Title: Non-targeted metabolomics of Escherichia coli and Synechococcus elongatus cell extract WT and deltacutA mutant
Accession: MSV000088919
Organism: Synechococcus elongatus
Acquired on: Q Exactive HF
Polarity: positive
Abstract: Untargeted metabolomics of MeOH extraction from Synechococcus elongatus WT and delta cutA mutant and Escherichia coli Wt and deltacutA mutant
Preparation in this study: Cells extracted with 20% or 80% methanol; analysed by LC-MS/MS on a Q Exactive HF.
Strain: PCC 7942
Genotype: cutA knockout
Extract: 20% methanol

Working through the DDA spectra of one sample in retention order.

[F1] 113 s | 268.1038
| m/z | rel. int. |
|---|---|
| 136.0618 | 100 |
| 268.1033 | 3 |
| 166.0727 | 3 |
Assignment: Ion formula C10H14N5O4+; adduct and structure open. Confidence 0.96.
Ranked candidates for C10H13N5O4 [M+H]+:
  2-(hydroxymethyl)-5-(2-imino-1H-purin-9-yl)oxolane-3,4-diol, N=c1nc2c(c[nH]1)ncn2C1OC(CO)C(O)C1O, p=0.11
  Adenosine, Nc1ncnc2c1ncn2C1OC(CO)C(O)C1O, p=0.08
  Nc1nncc2c1ncn2C1OC(CO)C(O)C1O, p=0.05
  none of these, p=0.76
Annotated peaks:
  268.1033 C10H14N5O4+ precursor
  136.0618 C5H6N5+

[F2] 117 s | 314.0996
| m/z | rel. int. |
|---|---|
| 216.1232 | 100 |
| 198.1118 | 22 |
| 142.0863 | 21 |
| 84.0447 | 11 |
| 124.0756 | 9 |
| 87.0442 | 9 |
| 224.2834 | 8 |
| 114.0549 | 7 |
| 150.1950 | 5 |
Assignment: Ion C10H21NO8P+, likely [M+H]+ of C10H20NO8P; structure open. Class: Carboxylic acids and derivatives. Confidence 0.98.
Annotated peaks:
  216.1232 C10H18NO4+ (H3PO4 lost)
  142.0863 C7H12NO2+
  124.0756 C7H10NO+
  114.0549 C5H8NO2+
  87.0442 C4H7O2+
  84.0447 C4H6NO+

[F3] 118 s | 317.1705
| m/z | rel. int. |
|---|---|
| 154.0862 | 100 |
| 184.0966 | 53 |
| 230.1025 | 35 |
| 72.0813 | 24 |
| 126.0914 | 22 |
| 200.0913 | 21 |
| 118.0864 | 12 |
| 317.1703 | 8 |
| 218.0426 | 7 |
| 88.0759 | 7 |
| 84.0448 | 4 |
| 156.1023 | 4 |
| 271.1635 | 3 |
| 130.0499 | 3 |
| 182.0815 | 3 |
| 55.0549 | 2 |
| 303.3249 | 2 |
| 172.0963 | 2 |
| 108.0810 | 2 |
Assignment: Ion C14H25N2O6+, likely [M+H]+ of C14H24N2O6; structure open. Class: Carboxylic acids and derivatives. Confidence 1.00.
Annotated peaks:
  317.1703 C14H25N2O6+ precursor
  230.1025 C10H16NO5+ (C4H9NO lost)
  200.0913 C9H14NO4+
  184.0966 C9H14NO3+
  154.0862 C8H12NO2+
  126.0914 C7H12NO+
  118.0864 C5H12NO2+
  88.0759 C4H10NO+
  84.0448 C4H6NO+
  72.0813 C4H10N+

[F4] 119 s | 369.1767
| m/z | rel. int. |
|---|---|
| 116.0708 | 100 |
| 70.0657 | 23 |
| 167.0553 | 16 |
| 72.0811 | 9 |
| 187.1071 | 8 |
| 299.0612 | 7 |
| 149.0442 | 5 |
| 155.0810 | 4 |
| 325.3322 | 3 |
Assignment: Ion C16H25N4O6+, likely [M+H]+ of C16H24N4O6; structure open. Confidence 0.96.
Ranked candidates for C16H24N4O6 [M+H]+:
  CC(NC(=O)C1CCC(=O)N1)C(=O)NC(C)C(=O)N1CCCC1C(=O)O (in silico), p=0.20
  none of these, p=0.80
Annotated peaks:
  187.1071 C8H15N2O3+
  167.0553 C5H11O6+
  155.0810 C7H11N2O2+
  149.0442 C5H9O5+
  116.0708 C5H10NO2+
  72.0811 C4H10N+
  70.0657 C4H8N+

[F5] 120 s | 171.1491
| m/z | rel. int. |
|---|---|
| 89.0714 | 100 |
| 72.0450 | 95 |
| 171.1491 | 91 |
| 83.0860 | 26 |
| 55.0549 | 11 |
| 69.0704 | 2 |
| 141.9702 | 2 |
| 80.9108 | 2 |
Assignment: Ion C9H19N2O+, likely [M+H]+ of C9H18N2O; structure open. Confidence 0.90.
Ranked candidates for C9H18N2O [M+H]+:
  3-Cyclohexyl-1,1-dimethylurea, CN(C)C(=O)NC1CCCCC1, p=0.28
  none of these, p=0.72
Annotated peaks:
  171.1491 C9H19N2O+ precursor
  89.0714 C3H9N2O+ (C6H10 lost)
  83.0860 C6H11+ (C3H8N2O lost)
  72.0450 C3H6NO+ (C6H13N lost)
  55.0549 C4H7+
